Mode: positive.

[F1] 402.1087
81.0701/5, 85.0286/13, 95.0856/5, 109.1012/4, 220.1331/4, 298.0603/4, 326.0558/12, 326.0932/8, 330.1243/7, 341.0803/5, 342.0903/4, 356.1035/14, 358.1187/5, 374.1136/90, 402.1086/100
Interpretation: Ion C22H16N3O5+, likely [M+H]+ of C22H15N3O5; structure open. Elutes at 4.7 min.
Peak formulas, by exact mass: 402.1086 = C22H16N3O5+ (precursor) | 374.1136 = C21H16N3O4+ (CO lost) | 358.1187 = C21H16N3O3+ (CO2 lost) | 356.1035 = C21H14N3O3+ (CH2O2 lost) | 330.1243 = C20H16N3O2+ (C2O3 lost) | 326.0932 = C20H12N3O2+ (C2H4O3 lost) | 85.0286 = C4H5O2+

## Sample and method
Source given for the study: environmental samples
Instrument: Q Exactive
Method: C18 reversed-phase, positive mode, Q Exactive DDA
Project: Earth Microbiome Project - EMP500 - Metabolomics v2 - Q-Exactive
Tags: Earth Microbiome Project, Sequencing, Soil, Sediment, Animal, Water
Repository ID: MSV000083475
